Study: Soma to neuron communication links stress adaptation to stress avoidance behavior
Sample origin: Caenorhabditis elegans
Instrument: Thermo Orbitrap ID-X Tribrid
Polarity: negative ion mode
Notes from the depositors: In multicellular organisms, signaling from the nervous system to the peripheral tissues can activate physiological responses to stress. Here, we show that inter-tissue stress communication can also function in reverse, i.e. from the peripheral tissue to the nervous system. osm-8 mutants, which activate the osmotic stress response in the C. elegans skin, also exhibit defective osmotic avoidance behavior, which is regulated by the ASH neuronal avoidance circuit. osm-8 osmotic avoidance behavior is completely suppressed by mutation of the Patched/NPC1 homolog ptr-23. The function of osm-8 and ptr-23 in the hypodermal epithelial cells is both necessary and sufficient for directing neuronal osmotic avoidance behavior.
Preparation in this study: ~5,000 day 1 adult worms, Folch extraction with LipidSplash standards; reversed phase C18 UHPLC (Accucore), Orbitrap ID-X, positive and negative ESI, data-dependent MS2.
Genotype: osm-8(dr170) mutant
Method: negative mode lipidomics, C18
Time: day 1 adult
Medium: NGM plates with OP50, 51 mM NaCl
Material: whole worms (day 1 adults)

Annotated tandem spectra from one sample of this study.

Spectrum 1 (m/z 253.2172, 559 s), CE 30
171.1034 <22>
194.7944 <12>
209.1547 <78> (C13H21O2- (C3H8 lost))
253.2169 <100> (C16H29O2- (precursor))
What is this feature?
Ion formula C16H29O2-; adduct and structure open. May be an in-source fragment. (p = 0.91)

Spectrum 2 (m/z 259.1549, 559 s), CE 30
57.0347 <21> (C3H5O-)
59.0137 <68> (C2H3O2-)
73.0295 <15> (C3H5O2-)
87.0086 <100> (C3H3O3-)
99.0450 <26> (C5H7O2-)
108.0606 <14>
111.0817 <17> (C7H11O-)
113.0601 <14> (C6H9O2-)
143.0715 <20> (C7H11O3-)
169.0889 <15>
259.1556 <35> (C13H23O5- (precursor))
What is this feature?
Ion formula C13H23O5-; adduct and structure open. (p = 1.00)

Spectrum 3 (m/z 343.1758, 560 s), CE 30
59.0137 <100> (C2H3O2-)
87.0094 <27> (C3H3O3-)
113.0605 <26> (C6H9O2-)
Best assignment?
Ion formula C17H27O7-; adduct and structure open. (p = 0.98)

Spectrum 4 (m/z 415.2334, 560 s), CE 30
59.0137 <100> (C2H3O2-)
87.0086 <23> (C3H3O3-)
98.1104 <14>
143.0721 <23> (C7H11O3-)
355.2130 <14> (C19H31O6- (C2H4O2 lost))
415.2318 <23> (C21H35O8- (precursor))
Annotation?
Ion formula C21H35O8-; adduct and structure open. (p = 0.95)

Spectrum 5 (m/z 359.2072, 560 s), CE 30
53.9290 <11>
57.9145 <11>
59.0138 <100> (C2H3O2-)
87.0090 <18> (C3H3O3-)
97.0661 <17> (C6H9O-)
183.8849 <10>
Which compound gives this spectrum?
Ion formula C18H31O7-; adduct and structure open. (p = 0.98)

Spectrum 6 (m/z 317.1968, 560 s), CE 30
57.0345 <22> (C3H5O-)
59.0138 <100> (C2H3O2-)
87.0088 <47> (C3H3O3-)
99.0453 <60> (C5H7O2-)
113.0609 <14> (C6H9O2-)
158.1820 <13>
257.1421 <13>
317.1993 <32> (C16H29O6- (precursor))
Annotation?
Ion formula C16H29O6-; adduct and structure open. (p = 0.98)

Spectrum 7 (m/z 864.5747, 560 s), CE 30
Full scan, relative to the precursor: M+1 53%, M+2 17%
168.0430 <7> (C4H11NO4P-)
224.0693 <5> (C7H15NO5P-)
257.2274 <3>
259.2429 <7> (C19H31-)
279.2329 <48> (C18H31O2-)
281.2486 <100> (C18H33O2-)
282.2520 <6>
301.2173 <19> (C20H29O2-)
303.2329 <86> (C20H31O2-)
304.2365 <6>
504.3093 <8> (C25H47NO7P-)
526.2944 <4>
790.5392 <33> (C45H77NO8P- (C3H6O2 lost))
791.5429 <6>
Identity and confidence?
Fragments are those of a phosphatidylcholine. Mass fits PC 38:6, C46H80NO8P, as [M+CH3COO]-.

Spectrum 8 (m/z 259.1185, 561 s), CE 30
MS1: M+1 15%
57.0342 <9> (C3H5O-)
59.0137 <50> (C2H3O2-)
87.0086 <72> (C3H3O3-)
99.0453 <10> (C5H7O2-)
259.1193 <100> (C12H19O6- (precursor))
What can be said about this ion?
Ion formula C12H19O6-; adduct and structure open. (p = 0.99)

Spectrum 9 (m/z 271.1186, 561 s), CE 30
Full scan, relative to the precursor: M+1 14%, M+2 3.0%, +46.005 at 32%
59.0137 <56> (C2H3O2-)
87.0090 <55> (C3H3O3-)
183.1034 <33> (C10H15O3- (C3H4O3 lost))
261.9617 <27>
271.1187 <100> (C13H19O6- (precursor))
What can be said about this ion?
Ion formula C13H19O6-; adduct and structure open. (p = 0.90)

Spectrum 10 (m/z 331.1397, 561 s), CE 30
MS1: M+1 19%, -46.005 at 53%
59.0138 <100> (C2H3O2-)
87.0089 <15> (C3H3O3-)
271.1201 <18>
325.0660 <7>
Which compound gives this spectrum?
Ion formula C15H23O8-; adduct and structure open. (p = 0.99)

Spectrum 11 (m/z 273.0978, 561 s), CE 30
59.0137 <100> (C2H3O2-)
61.0364 <16>
73.0296 <18> (C3H5O2-)
87.0088 <50> (C3H3O3-)
113.0607 <19> (C6H9O2-)
169.0871 <23> (C9H13O3-)
213.0775 <73> (C10H13O5- (C2H4O2 lost))
273.0983 <54> (C12H17O7- (precursor))
Which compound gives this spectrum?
Ion formula C12H17O7-; adduct and structure open. (p = 0.99)

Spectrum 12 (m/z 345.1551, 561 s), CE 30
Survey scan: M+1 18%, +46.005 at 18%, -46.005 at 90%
59.0138 <100> (C2H3O2-)
87.0087 <32> (C3H3O3-)
89.1128 <14>
99.0455 <15> (C5H7O2-)
113.0613 <27> (C6H9O2-)
201.1508 <15>
345.1555 <30> (C16H25O8- (precursor))
Annotation?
Ion formula C16H25O8-; adduct and structure open. (p = 0.97)

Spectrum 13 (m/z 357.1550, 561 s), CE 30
59.0139 <100> (C2H3O2-)
87.0091 <54> (C3H3O3-)
99.0458 <26> (C5H7O2-)
113.0609 <23> (C6H9O2-)
217.1412 <22>
What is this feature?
Ion formula C17H25O8-; adduct and structure open. (p = 0.90)

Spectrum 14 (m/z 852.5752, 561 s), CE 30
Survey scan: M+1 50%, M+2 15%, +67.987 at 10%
224.0705 <7>
267.2328 <79> (C17H31O2-)
279.2343 <15>
281.2496 <18>
289.2190 <20>
291.2330 <8> (C19H31O2-)
293.2499 <8>
303.2329 <100> (C20H31O2-)
304.2373 <6>
370.2568 <7>
421.2938 <6>
477.0940 <7>
513.4594 <6>
778.5342 <32>
What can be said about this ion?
Ion C47H83NO10P-, likely [M+CH3COO]- of C45H80NO8P; structure open. (p = 0.95)

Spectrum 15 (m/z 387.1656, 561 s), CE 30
59.0138 <100> (C2H3O2-)
62.0947 <15>
99.0457 <15> (C5H7O2-)
113.0606 <18> (C6H9O2-)
143.0717 <21> (C7H11O3-)
Best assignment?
Ion formula C18H27O9-; adduct and structure open. (p = 0.93)

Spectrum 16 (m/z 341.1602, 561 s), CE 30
57.0347 <58> (C3H5O-)
59.0140 <100> (C2H3O2-)
84.8933 <54>
87.0095 <65> (C3H3O3-)
127.0406 <60> (C6H7O3-)
Best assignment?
Ion formula C17H25O7-; adduct and structure open. (p = 0.99)

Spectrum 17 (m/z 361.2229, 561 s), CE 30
59.0138 <100> (C2H3O2-)
99.0457 <25> (C5H7O2-)
113.0607 <21> (C6H9O2-)
299.2761 <17>
341.7691 <17>
Annotation?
Ion formula C18H33O7-; adduct and structure open. (p = 0.97)

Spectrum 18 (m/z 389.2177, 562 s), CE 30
57.0346 <7> (C3H5O-)
59.0138 <100> (C2H3O2-)
87.0089 <7> (C3H3O3-)
99.9478 <6>
169.0218 <6>
180.9566 <6>
329.1625 <7>
383.0025 <6>
What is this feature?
Ion formula C19H33O8-; adduct and structure open. (p = 0.98)

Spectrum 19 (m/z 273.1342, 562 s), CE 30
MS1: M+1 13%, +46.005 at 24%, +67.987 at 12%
59.0138 <70> (C2H3O2-)
87.0087 <48> (C3H3O3-)
96.9516 <14>
126.0738 <13>
127.0407 <16> (C6H7O3-)
142.1484 <13>
169.0880 <22>
213.0769 <100> (C10H13O5- (C3H8O lost))
273.1350 <68> (C13H21O6- (precursor))
What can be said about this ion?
Ion formula C13H21O6-; adduct and structure open. (p = 1.00)

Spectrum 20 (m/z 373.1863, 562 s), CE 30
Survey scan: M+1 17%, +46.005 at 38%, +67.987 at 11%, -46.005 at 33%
57.0347 <18> (C3H5O-)
59.0139 <100> (C2H3O2-)
87.0087 <28> (C3H3O3-)
87.9260 <13>
95.0502 <14> (C6H7O-)
139.0763 <13> (C8H11O2-)
143.0703 <14>
364.1478 <13>
Annotation?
Ion formula C18H29O8-; adduct and structure open. (p = 0.98)
